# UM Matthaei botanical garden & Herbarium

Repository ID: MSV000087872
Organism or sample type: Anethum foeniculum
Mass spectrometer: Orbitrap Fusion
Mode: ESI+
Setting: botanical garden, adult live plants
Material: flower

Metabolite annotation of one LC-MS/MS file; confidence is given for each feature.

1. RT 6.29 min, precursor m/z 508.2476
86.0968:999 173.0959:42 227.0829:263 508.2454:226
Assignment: Not annotated.

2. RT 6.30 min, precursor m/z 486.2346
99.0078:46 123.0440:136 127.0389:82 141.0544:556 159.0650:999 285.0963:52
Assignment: Ion C23H36NO10+, likely [M+NH4]+ of C23H32O10; structure open.
Peaks: 99.0078: C4H3O3+ | 123.0440: C7H7O2+ | 127.0389: C6H7O3+ | 141.0544: C7H9O3+ | 159.0650: C7H11O4+ | 285.0963: C13H17O7+

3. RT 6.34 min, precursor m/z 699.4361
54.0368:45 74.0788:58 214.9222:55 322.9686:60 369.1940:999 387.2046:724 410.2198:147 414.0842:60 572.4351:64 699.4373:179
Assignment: No confident match or formula.

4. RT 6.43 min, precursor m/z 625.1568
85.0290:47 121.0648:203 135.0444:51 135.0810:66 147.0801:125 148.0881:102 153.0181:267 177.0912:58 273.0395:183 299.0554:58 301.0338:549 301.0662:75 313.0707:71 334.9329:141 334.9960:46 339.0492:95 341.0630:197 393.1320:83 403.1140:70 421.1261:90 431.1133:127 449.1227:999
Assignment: Unknown.

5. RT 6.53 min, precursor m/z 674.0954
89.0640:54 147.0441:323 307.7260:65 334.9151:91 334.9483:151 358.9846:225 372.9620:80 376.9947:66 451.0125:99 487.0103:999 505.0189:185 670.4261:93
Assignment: No annotation.

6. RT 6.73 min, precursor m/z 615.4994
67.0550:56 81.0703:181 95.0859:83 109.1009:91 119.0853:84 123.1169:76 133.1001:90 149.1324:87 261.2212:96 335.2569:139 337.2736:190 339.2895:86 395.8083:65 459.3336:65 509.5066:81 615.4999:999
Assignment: Ion C39H67O5+, likely [M+H]+ of C39H66O5; structure open. Class: Glycerolipids.
Peaks: 67.0550: C5H7+ | 81.0703: C6H9+ | 95.0859: C7H11+ | 109.1009: C8H13+ | 119.0853: C9H11+ | 123.1169: C9H15+ | 149.1324: C11H17+ | 261.2212: C18H29O+ | 335.2569: C21H35O3+ | 337.2736: C21H37O3+ | 339.2895: C21H39O3+ | 509.5066: C37H65+ loss of C2H2O5 | 615.4999: precursor

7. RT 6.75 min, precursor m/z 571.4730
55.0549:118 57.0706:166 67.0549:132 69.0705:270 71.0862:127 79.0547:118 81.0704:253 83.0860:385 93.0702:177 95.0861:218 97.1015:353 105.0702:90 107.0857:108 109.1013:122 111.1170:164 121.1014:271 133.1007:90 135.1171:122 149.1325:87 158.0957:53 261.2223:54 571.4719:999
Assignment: Composition C37H63O4+; not identified further. Class: Glycerolipids.
Peaks: 55.0549: C4H7+ | 57.0706: C4H9+ | 67.0549: C5H7+ | 69.0705: C5H9+ | 71.0862: C5H11+ | 79.0547: C6H7+ | 81.0704: C6H9+ | 83.0860: C6H11+ | 93.0702: C7H9+ | 95.0861: C7H11+ | 97.1015: C7H13+ | 105.0702: C8H9+ | 107.0857: C8H11+ | 109.1013: C8H13+ | 111.1170: C8H15+ | 121.1014: C9H13+ | 133.1007: C10H13+ | 135.1171: C10H15+ | 149.1325: C11H17+ | 261.2223: C18H29O+ | 571.4719: precursor

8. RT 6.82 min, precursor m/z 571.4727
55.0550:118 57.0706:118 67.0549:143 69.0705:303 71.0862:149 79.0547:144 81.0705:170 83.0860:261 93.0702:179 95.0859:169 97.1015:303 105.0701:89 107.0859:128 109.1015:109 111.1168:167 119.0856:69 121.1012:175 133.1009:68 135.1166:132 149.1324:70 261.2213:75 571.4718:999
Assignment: Composition C37H63O4+; not identified further. Class: Glycerolipids.
Peaks: 55.0550: C4H7+ | 57.0706: C4H9+ | 67.0549: C5H7+ | 69.0705: C5H9+ | 71.0862: C5H11+ | 79.0547: C6H7+ | 81.0705: C6H9+ | 83.0860: C6H11+ | 93.0702: C7H9+ | 95.0859: C7H11+ | 97.1015: C7H13+ | 105.0701: C8H9+ | 107.0859: C8H11+ | 109.1015: C8H13+ | 111.1168: C8H15+ | 119.0856: C9H11+ | 121.1012: C9H13+ | 133.1009: C10H13+ | 135.1166: C10H15+ | 149.1324: C11H17+ | 261.2213: C18H29O+ | 571.4718: precursor

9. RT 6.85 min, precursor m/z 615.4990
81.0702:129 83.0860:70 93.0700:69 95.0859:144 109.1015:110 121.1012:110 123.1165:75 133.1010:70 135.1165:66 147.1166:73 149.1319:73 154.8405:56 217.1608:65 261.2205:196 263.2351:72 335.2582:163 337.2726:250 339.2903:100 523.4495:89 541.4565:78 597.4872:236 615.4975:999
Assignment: Tentative composition C39H67O5+.
Peaks: 81.0702: C6H9+ | 83.0860: C6H11+ | 93.0700: C7H9+ | 95.0859: C7H11+ | 109.1015: C8H13+ | 121.1012: C9H13+ | 123.1165: C9H15+ | 133.1010: C10H13+ | 135.1165: C10H15+ | 147.1166: C11H15+ | 149.1319: C11H17+ | 261.2205: C18H29O+ | 335.2582: C21H35O3+ | 337.2726: C21H37O3+ | 339.2903: C21H39O3+ | 523.4495: C36H59O2+ loss of C3H8O3 | 597.4872: C39H65O4+ loss of H2O | 615.4975: precursor

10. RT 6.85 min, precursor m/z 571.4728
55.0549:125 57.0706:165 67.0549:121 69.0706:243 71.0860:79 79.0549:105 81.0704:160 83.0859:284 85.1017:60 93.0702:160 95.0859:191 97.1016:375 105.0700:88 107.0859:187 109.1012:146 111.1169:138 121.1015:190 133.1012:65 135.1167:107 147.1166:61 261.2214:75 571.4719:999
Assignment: Composition C37H63O4+; not identified further. Class: Glycerolipids.
Peaks: 55.0549: C4H7+ | 57.0706: C4H9+ | 67.0549: C5H7+ | 69.0706: C5H9+ | 71.0860: C5H11+ | 79.0549: C6H7+ | 81.0704: C6H9+ | 83.0859: C6H11+ | 85.1017: C6H13+ | 93.0702: C7H9+ | 95.0859: C7H11+ | 97.1016: C7H13+ | 105.0700: C8H9+ | 107.0859: C8H11+ | 109.1012: C8H13+ | 111.1169: C8H15+ | 121.1015: C9H13+ | 133.1012: C10H13+ | 135.1167: C10H15+ | 147.1166: C11H15+ | 261.2214: C18H29O+ | 571.4719: precursor

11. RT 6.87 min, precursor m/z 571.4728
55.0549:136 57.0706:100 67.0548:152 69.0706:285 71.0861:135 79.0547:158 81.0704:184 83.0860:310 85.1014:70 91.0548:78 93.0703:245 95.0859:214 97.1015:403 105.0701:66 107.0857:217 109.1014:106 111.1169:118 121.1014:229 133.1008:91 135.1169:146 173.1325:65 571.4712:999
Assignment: Composition C37H63O4+; not identified further.
Peaks: 55.0549: C4H7+ | 57.0706: C4H9+ | 67.0548: C5H7+ | 69.0706: C5H9+ | 71.0861: C5H11+ | 79.0547: C6H7+ | 81.0704: C6H9+ | 83.0860: C6H11+ | 85.1014: C6H13+ | 91.0548: C7H7+ | 93.0703: C7H9+ | 95.0859: C7H11+ | 97.1015: C7H13+ | 105.0701: C8H9+ | 107.0857: C8H11+ | 109.1014: C8H13+ | 111.1169: C8H15+ | 121.1014: C9H13+ | 133.1008: C10H13+ | 135.1169: C10H15+ | 173.1325: C13H17+ | 571.4712: precursor

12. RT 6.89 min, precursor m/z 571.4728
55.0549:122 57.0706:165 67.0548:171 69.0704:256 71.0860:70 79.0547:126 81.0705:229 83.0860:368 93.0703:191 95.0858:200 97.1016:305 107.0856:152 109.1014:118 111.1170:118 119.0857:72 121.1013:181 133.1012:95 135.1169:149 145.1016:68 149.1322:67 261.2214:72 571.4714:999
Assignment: Composition C37H63O4+; not identified further.
Peaks: 55.0549: C4H7+ | 57.0706: C4H9+ | 67.0548: C5H7+ | 69.0704: C5H9+ | 71.0860: C5H11+ | 79.0547: C6H7+ | 81.0705: C6H9+ | 83.0860: C6H11+ | 93.0703: C7H9+ | 95.0858: C7H11+ | 97.1016: C7H13+ | 107.0856: C8H11+ | 109.1014: C8H13+ | 111.1170: C8H15+ | 119.0857: C9H11+ | 121.1013: C9H13+ | 133.1012: C10H13+ | 135.1169: C10H15+ | 145.1016: C11H13+ | 149.1322: C11H17+ | 261.2214: C18H29O+ | 571.4714: precursor

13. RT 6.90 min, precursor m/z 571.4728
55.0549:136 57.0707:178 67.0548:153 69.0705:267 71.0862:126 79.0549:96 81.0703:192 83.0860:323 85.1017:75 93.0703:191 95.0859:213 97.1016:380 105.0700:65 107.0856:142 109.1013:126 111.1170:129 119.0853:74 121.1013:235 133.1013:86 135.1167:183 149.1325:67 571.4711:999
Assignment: Composition C37H63O4+; not identified further.
Peaks: 55.0549: C4H7+ | 57.0707: C4H9+ | 67.0548: C5H7+ | 69.0705: C5H9+ | 71.0862: C5H11+ | 79.0549: C6H7+ | 81.0703: C6H9+ | 83.0860: C6H11+ | 85.1017: C6H13+ | 93.0703: C7H9+ | 95.0859: C7H11+ | 97.1016: C7H13+ | 105.0700: C8H9+ | 107.0856: C8H11+ | 109.1013: C8H13+ | 111.1170: C8H15+ | 119.0853: C9H11+ | 121.1013: C9H13+ | 133.1013: C10H13+ | 135.1167: C10H15+ | 149.1325: C11H17+ | 571.4711: precursor

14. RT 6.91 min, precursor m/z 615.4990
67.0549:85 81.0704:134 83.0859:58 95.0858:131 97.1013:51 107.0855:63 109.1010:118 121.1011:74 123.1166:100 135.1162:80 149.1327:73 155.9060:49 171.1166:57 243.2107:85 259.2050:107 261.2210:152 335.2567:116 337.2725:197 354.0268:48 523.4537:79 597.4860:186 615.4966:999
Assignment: Ion C39H67O5+, likely [M+H]+ of C39H66O5; structure open. Class: Glycerolipids.
Peaks: 67.0549: C5H7+ | 81.0704: C6H9+ | 83.0859: C6H11+ | 95.0858: C7H11+ | 97.1013: C7H13+ | 107.0855: C8H11+ | 109.1010: C8H13+ | 121.1011: C9H13+ | 123.1166: C9H15+ | 135.1162: C10H15+ | 149.1327: C11H17+ | 171.1166: C13H15+ | 243.2107: C18H27+ | 259.2050: C18H27O+ | 261.2210: C18H29O+ | 335.2567: C21H35O3+ | 337.2725: C21H37O3+ | 523.4537: C36H59O2+ loss of C3H8O3 | 597.4860: C39H65O4+ loss of H2O | 615.4966: precursor

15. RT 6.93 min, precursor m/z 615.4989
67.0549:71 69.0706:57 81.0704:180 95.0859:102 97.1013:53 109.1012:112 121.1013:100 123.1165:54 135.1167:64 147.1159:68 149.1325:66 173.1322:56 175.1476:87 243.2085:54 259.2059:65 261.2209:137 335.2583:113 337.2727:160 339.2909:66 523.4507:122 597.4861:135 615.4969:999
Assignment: Ion C39H67O5+, likely [M+H]+ of C39H66O5; structure open. Class: Glycerolipids.
Peaks: 67.0549: C5H7+ | 69.0706: C5H9+ | 81.0704: C6H9+ | 95.0859: C7H11+ | 97.1013: C7H13+ | 109.1012: C8H13+ | 121.1013: C9H13+ | 123.1165: C9H15+ | 135.1167: C10H15+ | 149.1325: C11H17+ | 173.1322: C13H17+ | 175.1476: C13H19+ | 259.2059: C18H27O+ | 261.2209: C18H29O+ | 335.2583: C21H35O3+ | 337.2727: C21H37O3+ | 339.2909: C21H39O3+ | 523.4507: C36H59O2+ loss of C3H8O3 | 597.4861: C39H65O4+ loss of H2O | 615.4969: precursor

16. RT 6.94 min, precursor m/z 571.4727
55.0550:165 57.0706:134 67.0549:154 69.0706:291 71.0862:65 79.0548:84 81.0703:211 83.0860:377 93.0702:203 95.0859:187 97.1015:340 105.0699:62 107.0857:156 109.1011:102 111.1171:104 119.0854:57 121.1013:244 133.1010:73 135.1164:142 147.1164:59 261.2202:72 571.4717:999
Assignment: Composition C37H63O4+; not identified further. Class: Glycerolipids.
Peaks: 55.0550: C4H7+ | 57.0706: C4H9+ | 67.0549: C5H7+ | 69.0706: C5H9+ | 71.0862: C5H11+ | 79.0548: C6H7+ | 81.0703: C6H9+ | 83.0860: C6H11+ | 93.0702: C7H9+ | 95.0859: C7H11+ | 97.1015: C7H13+ | 105.0699: C8H9+ | 107.0857: C8H11+ | 109.1011: C8H13+ | 111.1171: C8H15+ | 119.0854: C9H11+ | 121.1013: C9H13+ | 133.1010: C10H13+ | 135.1164: C10H15+ | 147.1164: C11H15+ | 261.2202: C18H29O+ | 571.4717: precursor

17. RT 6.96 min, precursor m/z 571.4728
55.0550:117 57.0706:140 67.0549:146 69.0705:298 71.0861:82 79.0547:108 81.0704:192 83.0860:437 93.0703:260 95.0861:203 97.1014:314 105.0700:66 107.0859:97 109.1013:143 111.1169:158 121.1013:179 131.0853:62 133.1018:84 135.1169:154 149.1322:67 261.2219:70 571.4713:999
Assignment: Composition C37H63O4+; not identified further. Class: Glycerolipids.
Peaks: 55.0550: C4H7+ | 57.0706: C4H9+ | 67.0549: C5H7+ | 69.0705: C5H9+ | 71.0861: C5H11+ | 79.0547: C6H7+ | 81.0704: C6H9+ | 83.0860: C6H11+ | 93.0703: C7H9+ | 95.0861: C7H11+ | 97.1014: C7H13+ | 105.0700: C8H9+ | 107.0859: C8H11+ | 109.1013: C8H13+ | 111.1169: C8H15+ | 121.1013: C9H13+ | 131.0853: C10H11+ | 133.1018: C10H13+ | 135.1169: C10H15+ | 149.1322: C11H17+ | 261.2219: C18H29O+ | 571.4713: precursor

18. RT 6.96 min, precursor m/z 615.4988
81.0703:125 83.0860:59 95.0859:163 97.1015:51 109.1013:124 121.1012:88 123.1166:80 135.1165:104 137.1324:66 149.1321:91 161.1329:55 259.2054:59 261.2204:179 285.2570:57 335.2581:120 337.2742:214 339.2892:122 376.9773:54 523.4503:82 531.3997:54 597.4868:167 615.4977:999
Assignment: Ion C39H67O5+, likely [M+H]+ of C39H66O5; structure open. Class: Glycerolipids.
Peaks: 81.0703: C6H9+ | 83.0860: C6H11+ | 95.0859: C7H11+ | 97.1015: C7H13+ | 109.1013: C8H13+ | 121.1012: C9H13+ | 123.1166: C9H15+ | 135.1165: C10H15+ | 137.1324: C10H17+ | 149.1321: C11H17+ | 161.1329: C12H17+ | 259.2054: C18H27O+ | 261.2204: C18H29O+ | 285.2570: C21H33+ | 335.2581: C21H35O3+ | 337.2742: C21H37O3+ | 339.2892: C21H39O3+ | 523.4503: C36H59O2+ loss of C3H8O3 | 597.4868: C39H65O4+ loss of H2O | 615.4977: precursor

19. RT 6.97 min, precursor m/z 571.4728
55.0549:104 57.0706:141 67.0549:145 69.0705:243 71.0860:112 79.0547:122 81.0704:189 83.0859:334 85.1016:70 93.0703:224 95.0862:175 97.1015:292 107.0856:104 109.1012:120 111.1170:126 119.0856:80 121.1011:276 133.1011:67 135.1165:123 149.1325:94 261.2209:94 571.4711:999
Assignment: Composition C37H63O4+; not identified further. Class: Glycerolipids.
Peaks: 55.0549: C4H7+ | 57.0706: C4H9+ | 67.0549: C5H7+ | 69.0705: C5H9+ | 71.0860: C5H11+ | 79.0547: C6H7+ | 81.0704: C6H9+ | 83.0859: C6H11+ | 85.1016: C6H13+ | 93.0703: C7H9+ | 95.0862: C7H11+ | 97.1015: C7H13+ | 107.0856: C8H11+ | 109.1012: C8H13+ | 111.1170: C8H15+ | 119.0856: C9H11+ | 121.1011: C9H13+ | 133.1011: C10H13+ | 135.1165: C10H15+ | 149.1325: C11H17+ | 261.2209: C18H29O+ | 571.4711: precursor

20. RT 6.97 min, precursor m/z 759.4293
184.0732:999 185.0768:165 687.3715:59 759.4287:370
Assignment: No confident match or formula.

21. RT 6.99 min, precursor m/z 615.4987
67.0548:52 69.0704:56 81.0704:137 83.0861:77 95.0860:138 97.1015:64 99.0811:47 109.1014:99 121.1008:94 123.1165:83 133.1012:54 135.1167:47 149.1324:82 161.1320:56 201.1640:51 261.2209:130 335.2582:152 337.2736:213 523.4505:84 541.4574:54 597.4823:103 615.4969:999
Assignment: Ion C39H67O5+, likely [M+H]+ of C39H66O5; structure open.
Peaks: 67.0548: C5H7+ | 69.0704: C5H9+ | 81.0704: C6H9+ | 83.0861: C6H11+ | 95.0860: C7H11+ | 97.1015: C7H13+ | 99.0811: C6H11O+ | 109.1014: C8H13+ | 121.1008: C9H13+ | 123.1165: C9H15+ | 133.1012: C10H13+ | 135.1167: C10H15+ | 149.1324: C11H17+ | 161.1320: C12H17+ | 201.1640: C15H21+ | 261.2209: C18H29O+ | 335.2582: C21H35O3+ | 337.2736: C21H37O3+ | 523.4505: C36H59O2+ loss of C3H8O3 | 615.4969: precursor

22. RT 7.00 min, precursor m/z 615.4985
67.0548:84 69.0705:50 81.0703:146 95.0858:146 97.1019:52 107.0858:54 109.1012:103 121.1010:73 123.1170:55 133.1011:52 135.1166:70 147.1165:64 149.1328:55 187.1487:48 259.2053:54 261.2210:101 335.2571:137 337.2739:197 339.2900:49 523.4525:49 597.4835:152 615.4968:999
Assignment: Ion C39H67O5+, likely [M+H]+ of C39H66O5; structure open.
Peaks: 67.0548: C5H7+ | 69.0705: C5H9+ | 81.0703: C6H9+ | 95.0858: C7H11+ | 97.1019: C7H13+ | 107.0858: C8H11+ | 109.1012: C8H13+ | 121.1010: C9H13+ | 123.1170: C9H15+ | 133.1011: C10H13+ | 135.1166: C10H15+ | 147.1165: C11H15+ | 149.1328: C11H17+ | 187.1487: C14H19+ | 259.2053: C18H27O+ | 261.2210: C18H29O+ | 335.2571: C21H35O3+ | 337.2739: C21H37O3+ | 339.2900: C21H39O3+ | 523.4525: C36H59O2+ loss of C3H8O3 | 615.4968: precursor

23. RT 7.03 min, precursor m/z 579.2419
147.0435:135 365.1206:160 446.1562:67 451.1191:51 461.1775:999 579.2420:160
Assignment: Composition C27H40NaO12+; not identified further. This ion alone may not settle the call.
Peaks: 147.0435: C9H7O2+ | 365.1206: C16H22NaO8+ | 461.1775: C22H30NaO9+ loss of C5H10O3 | 579.2420: precursor

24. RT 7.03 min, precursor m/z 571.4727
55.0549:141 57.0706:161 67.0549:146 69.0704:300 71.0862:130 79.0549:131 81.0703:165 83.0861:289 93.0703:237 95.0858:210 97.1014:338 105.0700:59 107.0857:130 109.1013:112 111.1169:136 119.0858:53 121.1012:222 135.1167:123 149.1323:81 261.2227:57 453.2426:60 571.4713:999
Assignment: Composition C37H63O4+; not identified further. Class: Glycerolipids.
Peaks: 55.0549: C4H7+ | 57.0706: C4H9+ | 67.0549: C5H7+ | 69.0704: C5H9+ | 71.0862: C5H11+ | 79.0549: C6H7+ | 81.0703: C6H9+ | 83.0861: C6H11+ | 93.0703: C7H9+ | 95.0858: C7H11+ | 97.1014: C7H13+ | 105.0700: C8H9+ | 107.0857: C8H11+ | 109.1013: C8H13+ | 111.1169: C8H15+ | 119.0858: C9H11+ | 121.1012: C9H13+ | 135.1167: C10H15+ | 149.1323: C11H17+ | 261.2227: C18H29O+ | 571.4713: precursor

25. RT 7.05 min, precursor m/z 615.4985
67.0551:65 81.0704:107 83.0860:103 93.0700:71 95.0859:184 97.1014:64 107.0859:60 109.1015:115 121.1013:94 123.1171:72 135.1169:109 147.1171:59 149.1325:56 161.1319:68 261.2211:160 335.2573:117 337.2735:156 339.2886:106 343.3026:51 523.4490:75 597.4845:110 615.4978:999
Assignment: Composition C39H67O5+; not identified further. Class: Glycerolipids.
Peaks: 67.0551: C5H7+ | 81.0704: C6H9+ | 83.0860: C6H11+ | 93.0700: C7H9+ | 95.0859: C7H11+ | 97.1014: C7H13+ | 107.0859: C8H11+ | 109.1015: C8H13+ | 121.1013: C9H13+ | 123.1171: C9H15+ | 135.1169: C10H15+ | 147.1171: C11H15+ | 149.1325: C11H17+ | 161.1319: C12H17+ | 261.2211: C18H29O+ | 335.2573: C21H35O3+ | 337.2735: C21H37O3+ | 339.2886: C21H39O3+ | 523.4490: C36H59O2+ loss of C3H8O3 | 615.4978: precursor
